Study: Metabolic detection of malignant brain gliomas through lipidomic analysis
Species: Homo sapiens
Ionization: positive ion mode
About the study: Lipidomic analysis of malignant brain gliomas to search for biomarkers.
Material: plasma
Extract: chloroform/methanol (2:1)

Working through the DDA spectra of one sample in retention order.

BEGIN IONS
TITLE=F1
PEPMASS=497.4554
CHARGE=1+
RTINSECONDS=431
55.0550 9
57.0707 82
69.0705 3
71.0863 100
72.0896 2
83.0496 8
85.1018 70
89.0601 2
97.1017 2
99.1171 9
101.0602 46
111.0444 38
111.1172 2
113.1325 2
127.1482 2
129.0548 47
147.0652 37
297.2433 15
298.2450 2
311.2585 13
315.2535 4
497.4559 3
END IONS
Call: Ion formula C31H61O4+; adduct and structure open. Confidence 0.99.
Assigned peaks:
- m/z 55.0550 C4H7+
- m/z 57.0707 C4H9+
- m/z 71.0863 C5H11+
- m/z 83.0496 C5H7O+
- m/z 85.1018 C6H13+
- m/z 99.1171 C7H15+
- m/z 101.0602 C5H9O2+
- m/z 111.0444 C6H7O2+
- m/z 129.0548 C6H9O3+
- m/z 147.0652 C6H11O4+
- m/z 297.2433 C18H33O3+
- m/z 311.2585 C19H35O3+
- m/z 497.4559 C31H61O4+ precursor

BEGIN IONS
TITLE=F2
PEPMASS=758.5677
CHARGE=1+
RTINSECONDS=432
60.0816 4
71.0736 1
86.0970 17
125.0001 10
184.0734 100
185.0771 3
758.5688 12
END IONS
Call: Level 3: PC 34:2 | C42H80NO8P | [M+H]+.
Assigned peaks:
- m/z 86.0970 C5H12N+
- m/z 125.0001 C2H6O4P+
- m/z 184.0734 C5H15NO4P+
- m/z 758.5688 C42H81NO8P+ precursor

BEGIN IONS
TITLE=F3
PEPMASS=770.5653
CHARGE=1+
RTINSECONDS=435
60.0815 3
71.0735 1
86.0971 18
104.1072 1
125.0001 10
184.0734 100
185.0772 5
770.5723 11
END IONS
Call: Ion formula C43H81NO8P+; adduct and structure open. Confidence 1.00.
Assigned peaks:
- m/z 86.0971 C5H12N+
- m/z 125.0001 C2H6O4P+
- m/z 184.0734 C5H15NO4P+
- m/z 770.5723 C43H81NO8P+ precursor

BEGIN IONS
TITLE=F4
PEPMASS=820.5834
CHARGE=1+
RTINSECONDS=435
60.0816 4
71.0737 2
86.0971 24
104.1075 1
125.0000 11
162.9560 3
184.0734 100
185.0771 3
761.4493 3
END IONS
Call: Ion formula C47H83NO8P+; adduct and structure open. Confidence 0.99.
Assigned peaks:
- m/z 86.0971 C5H12N+
- m/z 125.0000 C2H6O4P+
- m/z 184.0734 C5H15NO4P+

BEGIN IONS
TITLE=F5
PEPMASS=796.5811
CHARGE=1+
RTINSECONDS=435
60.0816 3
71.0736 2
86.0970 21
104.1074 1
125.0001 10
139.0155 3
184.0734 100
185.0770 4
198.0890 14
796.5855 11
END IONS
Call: Ion formula C45H83NO8P+; adduct and structure open. Confidence 0.98.
Assigned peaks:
- m/z 86.0970 C5H12N+
- m/z 125.0001 C2H6O4P+
- m/z 184.0734 C5H15NO4P+
- m/z 198.0890 C6H17NO4P+
- m/z 796.5855 C45H83NO8P+ precursor

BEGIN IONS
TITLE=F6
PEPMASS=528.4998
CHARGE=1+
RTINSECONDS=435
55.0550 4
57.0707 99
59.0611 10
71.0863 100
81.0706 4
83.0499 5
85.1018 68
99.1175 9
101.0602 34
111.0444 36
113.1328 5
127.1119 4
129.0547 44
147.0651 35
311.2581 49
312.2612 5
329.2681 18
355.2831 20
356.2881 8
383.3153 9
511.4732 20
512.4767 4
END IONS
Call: Likely formula C32H62O4 ([M+NH4]+, ion C32H66NO4+). Class: Fatty Acyls. Confidence 0.98.
Ranked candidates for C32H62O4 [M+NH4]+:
- 0.23 bis(11-methyldodecyl) hexanedioate, CC(C)CCCCCCCCCCOC(=O)CCCCC(=O)OCCCCCCCCCCC(C)C
- 0.06 ditridecyl hexanedioate, CCCCCCCCCCCCCOC(=O)CCCCC(=O)OCCCCCCCCCCCCC
- 0.05 bis(3-butylnonyl) hexanedioate, CCCCCCC(CCCC)CCOC(=O)CCCCC(=O)OCCC(CCCC)CCCCCC
- 0.66 other
Assigned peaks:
- m/z 55.0550 C4H7+
- m/z 57.0707 C4H9+
- m/z 71.0863 C5H11+
- m/z 81.0706 C6H9+
- m/z 83.0499 C5H7O+
- m/z 85.1018 C6H13+
- m/z 99.1175 C7H15+
- m/z 101.0602 C5H9O2+
- m/z 111.0444 C6H7O2+
- m/z 113.1328 C8H17+
- m/z 129.0547 C6H9O3+
- m/z 147.0651 C6H11O4+
- m/z 511.4732 C32H63O4+ (NH3 lost)

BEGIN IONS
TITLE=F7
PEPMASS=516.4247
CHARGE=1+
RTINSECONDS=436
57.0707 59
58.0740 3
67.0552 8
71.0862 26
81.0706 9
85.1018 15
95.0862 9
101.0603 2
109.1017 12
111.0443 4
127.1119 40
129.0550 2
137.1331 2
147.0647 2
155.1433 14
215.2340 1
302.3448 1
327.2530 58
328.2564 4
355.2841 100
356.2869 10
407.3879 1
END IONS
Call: Likely formula C29H54O6 ([M+NH4]+, ion C29H58NO6+). Class: Glycerolipids. Confidence 0.98.
Assigned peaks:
- m/z 57.0707 C4H9+
- m/z 67.0552 C5H7+
- m/z 71.0862 C5H11+
- m/z 81.0706 C6H9+
- m/z 85.1018 C6H13+
- m/z 95.0862 C7H11+
- m/z 109.1017 C8H13+
- m/z 111.0443 C6H7O2+
- m/z 127.1119 C8H15O+
- m/z 155.1433 C10H19O+
- m/z 327.2530 C19H35O4+
- m/z 355.2841 C21H39O4+

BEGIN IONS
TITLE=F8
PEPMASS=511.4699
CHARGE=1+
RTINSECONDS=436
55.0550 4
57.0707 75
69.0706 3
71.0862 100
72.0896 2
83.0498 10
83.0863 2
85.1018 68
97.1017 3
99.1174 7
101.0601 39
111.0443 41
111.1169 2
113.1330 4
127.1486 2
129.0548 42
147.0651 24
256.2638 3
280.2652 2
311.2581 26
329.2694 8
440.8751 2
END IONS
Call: Ion formula C32H63O4+; adduct and structure open. Confidence 0.99.
Assigned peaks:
- m/z 57.0707 C4H9+
- m/z 71.0862 C5H11+
- m/z 83.0498 C5H7O+
- m/z 85.1018 C6H13+
- m/z 99.1174 C7H15+
- m/z 101.0601 C5H9O2+
- m/z 111.0443 C6H7O2+
- m/z 129.0548 C6H9O3+
- m/z 147.0651 C6H11O4+
- m/z 311.2581 C19H35O3+
- m/z 329.2694 C19H37O4+

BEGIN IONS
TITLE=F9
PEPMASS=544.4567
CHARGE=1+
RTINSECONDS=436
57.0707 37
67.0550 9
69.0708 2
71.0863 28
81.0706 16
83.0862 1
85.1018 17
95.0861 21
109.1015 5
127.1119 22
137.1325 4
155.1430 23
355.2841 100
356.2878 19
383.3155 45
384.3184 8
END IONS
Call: Likely formula C31H58O6 ([M+NH4]+, ion C31H62NO6+). Class: Glycerolipids. Confidence 1.00.
Assigned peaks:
- m/z 57.0707 C4H9+
- m/z 67.0550 C5H7+
- m/z 71.0863 C5H11+
- m/z 81.0706 C6H9+
- m/z 85.1018 C6H13+
- m/z 95.0861 C7H11+
- m/z 109.1015 C8H13+
- m/z 127.1119 C8H15O+
- m/z 155.1430 C10H19O+
- m/z 355.2841 C21H39O4+
- m/z 383.3155 C23H43O4+

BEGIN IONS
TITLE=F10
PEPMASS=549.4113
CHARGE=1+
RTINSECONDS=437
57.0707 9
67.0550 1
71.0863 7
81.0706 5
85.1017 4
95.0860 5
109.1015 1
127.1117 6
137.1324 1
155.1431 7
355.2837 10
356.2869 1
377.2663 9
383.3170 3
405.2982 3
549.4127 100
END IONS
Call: Likely formula C31H58O6 ([M+Na]+, ion C31H58NaO6+). Class: Glycerolipids. Confidence 0.95.
Assigned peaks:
- m/z 57.0707 C4H9+
- m/z 67.0550 C5H7+
- m/z 71.0863 C5H11+
- m/z 81.0706 C6H9+
- m/z 85.1017 C6H13+
- m/z 95.0860 C7H11+
- m/z 109.1015 C8H13+
- m/z 127.1117 C8H15O+
- m/z 137.1324 C10H17+
- m/z 155.1431 C10H19O+
- m/z 355.2837 C19H40NaO4+
- m/z 377.2663 C21H38NaO4+
- m/z 383.3170 C23H43O4+
- m/z 405.2982 C23H42NaO4+
- m/z 549.4127 C31H58NaO6+ precursor

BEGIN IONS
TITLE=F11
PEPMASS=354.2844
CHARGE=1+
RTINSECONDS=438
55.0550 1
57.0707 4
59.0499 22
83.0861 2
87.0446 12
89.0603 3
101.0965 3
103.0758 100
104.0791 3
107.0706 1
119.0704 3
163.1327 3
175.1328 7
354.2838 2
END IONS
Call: Likely formula C17H36O6 ([M+NH4]+, ion C17H40NO6+). Confidence 0.95.
Ranked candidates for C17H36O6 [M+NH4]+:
- 0.42 CCCCOCCOCCOCOCCOCCOCCCC
- 0.58 other
Assigned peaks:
- m/z 59.0499 C3H7O+
- m/z 87.0446 C4H7O2+
- m/z 103.0758 C5H11O2+
- m/z 175.1328 C9H19O3+
- m/z 354.2838 C17H40NO6+ precursor

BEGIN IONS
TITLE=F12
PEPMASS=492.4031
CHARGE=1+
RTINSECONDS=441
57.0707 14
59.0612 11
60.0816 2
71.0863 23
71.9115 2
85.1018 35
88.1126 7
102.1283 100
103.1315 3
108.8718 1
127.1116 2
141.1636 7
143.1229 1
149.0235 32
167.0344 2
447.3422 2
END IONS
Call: Ion formula C30H54NO4+; adduct and structure open. Confidence 0.97.
Assigned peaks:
- m/z 57.0707 C4H9+
- m/z 71.0863 C5H11+
- m/z 85.1018 C6H13+
- m/z 141.1636 C10H21+
- m/z 149.0235 C8H5O3+

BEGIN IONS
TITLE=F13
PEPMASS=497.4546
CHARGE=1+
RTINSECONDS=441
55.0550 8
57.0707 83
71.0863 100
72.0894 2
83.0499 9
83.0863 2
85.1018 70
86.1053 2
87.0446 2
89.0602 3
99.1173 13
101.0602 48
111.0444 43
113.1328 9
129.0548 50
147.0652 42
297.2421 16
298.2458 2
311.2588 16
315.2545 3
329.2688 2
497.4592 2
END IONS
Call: Ion formula C31H61O4+; adduct and structure open. Class: Fatty Acyls. Confidence 0.99.
Assigned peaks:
- m/z 55.0550 C4H7+
- m/z 57.0707 C4H9+
- m/z 71.0863 C5H11+
- m/z 83.0499 C5H7O+
- m/z 85.1018 C6H13+
- m/z 99.1173 C7H15+
- m/z 101.0602 C5H9O2+
- m/z 111.0444 C6H7O2+
- m/z 113.1328 C8H17+
- m/z 129.0548 C6H9O3+
- m/z 147.0652 C6H11O4+
- m/z 297.2421 C18H33O3+
- m/z 311.2588 C19H35O3+
- m/z 497.4592 C31H61O4+ precursor

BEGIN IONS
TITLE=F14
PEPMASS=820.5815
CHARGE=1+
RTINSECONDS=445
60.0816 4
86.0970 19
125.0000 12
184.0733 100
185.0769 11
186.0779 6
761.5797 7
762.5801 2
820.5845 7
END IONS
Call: Ion formula C47H83NO8P+; adduct and structure open. Class: Glycerophospholipids. Confidence 0.99.
Assigned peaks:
- m/z 86.0970 C5H12N+
- m/z 125.0000 C2H6O4P+
- m/z 184.0733 C5H15NO4P+
- m/z 820.5845 C47H83NO8P+ precursor

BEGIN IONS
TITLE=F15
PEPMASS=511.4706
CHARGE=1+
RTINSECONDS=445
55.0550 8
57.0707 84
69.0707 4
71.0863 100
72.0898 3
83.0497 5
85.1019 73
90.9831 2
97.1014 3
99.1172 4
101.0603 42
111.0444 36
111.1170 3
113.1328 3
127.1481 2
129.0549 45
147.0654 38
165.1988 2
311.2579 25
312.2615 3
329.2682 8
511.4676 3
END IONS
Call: Ion formula C32H63O4+; adduct and structure open. Confidence 0.98.
Assigned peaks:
- m/z 55.0550 C4H7+
- m/z 57.0707 C4H9+
- m/z 71.0863 C5H11+
- m/z 83.0497 C5H7O+
- m/z 85.1019 C6H13+
- m/z 101.0603 C5H9O2+
- m/z 111.0444 C6H7O2+
- m/z 129.0549 C6H9O3+
- m/z 147.0654 C6H11O4+
- m/z 311.2579 C19H35O3+

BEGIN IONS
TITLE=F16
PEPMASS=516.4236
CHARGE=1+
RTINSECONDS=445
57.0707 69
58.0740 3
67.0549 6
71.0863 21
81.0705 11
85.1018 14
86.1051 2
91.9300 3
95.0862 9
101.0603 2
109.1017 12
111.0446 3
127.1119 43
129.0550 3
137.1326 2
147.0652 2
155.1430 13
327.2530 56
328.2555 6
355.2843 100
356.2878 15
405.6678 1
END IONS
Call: Likely formula C29H54O6 ([M+NH4]+, ion C29H58NO6+). Class: Glycerolipids. Confidence 0.98.
Assigned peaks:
- m/z 57.0707 C4H9+
- m/z 67.0549 C5H7+
- m/z 71.0863 C5H11+
- m/z 81.0705 C6H9+
- m/z 85.1018 C6H13+
- m/z 95.0862 C7H11+
- m/z 109.1017 C8H13+
- m/z 127.1119 C8H15O+
- m/z 155.1430 C10H19O+
- m/z 327.2530 C19H35O4+
- m/z 355.2843 C21H39O4+

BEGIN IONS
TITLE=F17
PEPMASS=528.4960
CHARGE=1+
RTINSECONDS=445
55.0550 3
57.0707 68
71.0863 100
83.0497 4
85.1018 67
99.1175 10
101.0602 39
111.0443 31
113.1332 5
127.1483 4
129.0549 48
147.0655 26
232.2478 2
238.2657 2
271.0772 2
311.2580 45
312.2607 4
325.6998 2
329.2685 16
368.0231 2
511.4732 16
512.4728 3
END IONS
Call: Likely formula C32H62O4 ([M+NH4]+, ion C32H66NO4+). Class: Fatty Acyls. Confidence 0.99.
Ranked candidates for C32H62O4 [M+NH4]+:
- 0.23 bis(11-methyldodecyl) hexanedioate, CC(C)CCCCCCCCCCOC(=O)CCCCC(=O)OCCCCCCCCCCC(C)C
- 0.06 ditridecyl hexanedioate, CCCCCCCCCCCCCOC(=O)CCCCC(=O)OCCCCCCCCCCCCC
- 0.05 bis(3-butylnonyl) hexanedioate, CCCCCCC(CCCC)CCOC(=O)CCCCC(=O)OCCC(CCCC)CCCCCC
- 0.66 other
Assigned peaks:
- m/z 57.0707 C4H9+
- m/z 71.0863 C5H11+
- m/z 85.1018 C6H13+
- m/z 99.1175 C7H15+
- m/z 101.0602 C5H9O2+
- m/z 111.0443 C6H7O2+
- m/z 113.1332 C8H17+
- m/z 129.0549 C6H9O3+
- m/z 147.0655 C6H11O4+
- m/z 329.2685 C19H37O4+
- m/z 511.4732 C32H63O4+ (NH3 lost)

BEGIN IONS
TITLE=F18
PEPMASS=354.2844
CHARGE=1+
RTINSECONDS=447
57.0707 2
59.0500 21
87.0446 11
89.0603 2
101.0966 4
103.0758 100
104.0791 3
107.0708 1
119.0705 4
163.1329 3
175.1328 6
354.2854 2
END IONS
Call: Likely formula C17H36O6 ([M+NH4]+, ion C17H40NO6+). Class: Organooxygen compounds. Confidence 0.95.
Ranked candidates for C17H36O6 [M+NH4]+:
- 0.42 CCCCOCCOCCOCOCCOCCOCCCC
- 0.58 other
Assigned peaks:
- m/z 59.0500 C3H7O+
- m/z 87.0446 C4H7O2+
- m/z 103.0758 C5H11O2+
- m/z 175.1328 C9H19O3+
- m/z 354.2854 C17H40NO6+ precursor

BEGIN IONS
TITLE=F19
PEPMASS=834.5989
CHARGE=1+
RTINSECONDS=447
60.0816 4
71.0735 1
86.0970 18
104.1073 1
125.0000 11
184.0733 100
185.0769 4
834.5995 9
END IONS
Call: Lipid: PC 40:6 (C48H84NO8P, [M+H]+).
Assigned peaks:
- m/z 86.0970 C5H12N+
- m/z 125.0000 C2H6O4P+
- m/z 184.0733 C5H15NO4P+
- m/z 834.5995 C48H85NO8P+ precursor

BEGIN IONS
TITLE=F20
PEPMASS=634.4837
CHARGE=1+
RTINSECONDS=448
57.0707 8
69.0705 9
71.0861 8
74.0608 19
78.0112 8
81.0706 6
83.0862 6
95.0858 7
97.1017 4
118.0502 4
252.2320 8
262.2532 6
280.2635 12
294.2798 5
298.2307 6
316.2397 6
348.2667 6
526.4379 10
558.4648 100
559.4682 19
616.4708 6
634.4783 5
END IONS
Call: Formula only (level 4): C34H68NO7P, [M+H]+.
Assigned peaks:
- m/z 57.0707 C4H9+
- m/z 69.0705 C5H9+
- m/z 71.0861 C5H11+
- m/z 74.0608 C3H8NO+
- m/z 81.0706 C6H9+
- m/z 83.0862 C6H11+
- m/z 95.0858 C7H11+
- m/z 118.0502 C4H8NO3+
- m/z 252.2320 C16H30NO+
- m/z 262.2532 C18H32N+
- m/z 280.2635 C18H34NO+
- m/z 294.2798 C19H36NO+
- m/z 348.2667 C18H39NO3P+
- m/z 526.4379 C31H61NO3P+
- m/z 558.4648 C32H65NO4P+ (C2H4O3 lost)
- m/z 616.4708 C34H67NO6P+ (H2O lost)
- m/z 634.4783 C34H69NO7P+ precursor

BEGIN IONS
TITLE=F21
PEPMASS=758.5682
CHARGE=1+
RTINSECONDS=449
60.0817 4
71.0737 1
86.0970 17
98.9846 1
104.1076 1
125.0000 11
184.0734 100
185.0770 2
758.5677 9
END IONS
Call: Level 3: PC 34:2 | C42H80NO8P | [M+H]+. Sum composition; the individual chains are not resolved.
Assigned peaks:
- m/z 86.0970 C5H12N+
- m/z 125.0000 C2H6O4P+
- m/z 184.0734 C5H15NO4P+
- m/z 758.5677 C42H81NO8P+ precursor

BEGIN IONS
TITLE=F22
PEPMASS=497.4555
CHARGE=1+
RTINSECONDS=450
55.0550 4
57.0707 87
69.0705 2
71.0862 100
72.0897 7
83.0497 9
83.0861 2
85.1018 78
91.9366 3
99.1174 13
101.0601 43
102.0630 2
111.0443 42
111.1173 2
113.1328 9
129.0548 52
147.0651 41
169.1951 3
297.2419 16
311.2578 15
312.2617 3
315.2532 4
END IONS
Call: Ion formula C31H61O4+; adduct and structure open. Confidence 0.99.
Assigned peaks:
- m/z 57.0707 C4H9+
- m/z 71.0862 C5H11+
- m/z 83.0497 C5H7O+
- m/z 85.1018 C6H13+
- m/z 99.1174 C7H15+
- m/z 101.0601 C5H9O2+
- m/z 111.0443 C6H7O2+
- m/z 113.1328 C8H17+
- m/z 129.0548 C6H9O3+
- m/z 147.0651 C6H11O4+
- m/z 311.2578 C19H35O3+
- m/z 315.2532 C18H35O4+

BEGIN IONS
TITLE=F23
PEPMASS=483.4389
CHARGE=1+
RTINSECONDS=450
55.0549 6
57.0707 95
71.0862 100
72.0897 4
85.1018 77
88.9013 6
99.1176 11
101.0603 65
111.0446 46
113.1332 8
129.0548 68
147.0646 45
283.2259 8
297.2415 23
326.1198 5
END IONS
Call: Likely formula C30H58O4 ([M+H]+, ion C30H59O4+). Confidence 0.98.
Ranked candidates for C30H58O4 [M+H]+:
- 0.24 bis(10-methylundecyl) hexanedioate, CC(C)CCCCCCCCCOC(=O)CCCCC(=O)OCCCCCCCCCC(C)C
- 0.09 didodecyl hexanedioate, CCCCCCCCCCCCOC(=O)CCCCC(=O)OCCCCCCCCCCCC
- 0.05 bis(2-ethyldecyl) hexanedioate, CCCCCCCCC(CC)COC(=O)CCCCC(=O)OCC(CC)CCCCCCCC
- 0.04 bis(2-butyloctyl) hexanedioate, CCCCCCC(CCCC)COC(=O)CCCCC(=O)OCC(CCCC)CCCCCC
- 0.58 other
Assigned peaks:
- m/z 55.0549 C4H7+
- m/z 57.0707 C4H9+
- m/z 71.0862 C5H11+
- m/z 85.1018 C6H13+
- m/z 99.1176 C7H15+
- m/z 101.0603 C5H9O2+
- m/z 111.0446 C6H7O2+
- m/z 113.1332 C8H17+
- m/z 129.0548 C6H9O3+

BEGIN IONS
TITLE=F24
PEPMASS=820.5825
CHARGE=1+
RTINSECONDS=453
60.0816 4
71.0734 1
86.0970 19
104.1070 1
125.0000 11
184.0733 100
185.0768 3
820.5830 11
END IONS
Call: Ion formula C47H83NO8P+; adduct and structure open. Class: Glycerophospholipids. Confidence 0.99.
Assigned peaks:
- m/z 86.0970 C5H12N+
- m/z 125.0000 C2H6O4P+
- m/z 184.0733 C5H15NO4P+
- m/z 820.5830 C47H83NO8P+ precursor

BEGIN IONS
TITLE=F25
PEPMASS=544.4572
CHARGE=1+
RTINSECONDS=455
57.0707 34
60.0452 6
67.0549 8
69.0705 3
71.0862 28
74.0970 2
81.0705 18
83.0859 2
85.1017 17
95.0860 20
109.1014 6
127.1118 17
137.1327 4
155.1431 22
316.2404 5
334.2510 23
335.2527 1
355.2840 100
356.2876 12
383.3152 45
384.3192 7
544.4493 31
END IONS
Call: Ion formula C31H62NO6+; adduct and structure open. Confidence 1.00.
Assigned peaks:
- m/z 57.0707 C4H9+
- m/z 67.0549 C5H7+
- m/z 71.0862 C5H11+
- m/z 81.0705 C6H9+
- m/z 85.1017 C6H13+
- m/z 95.0860 C7H11+
- m/z 109.1014 C8H13+
- m/z 127.1118 C8H15O+
- m/z 137.1327 C10H17+
- m/z 155.1431 C10H19O+
- m/z 355.2840 C21H39O4+
- m/z 383.3152 C23H43O4+
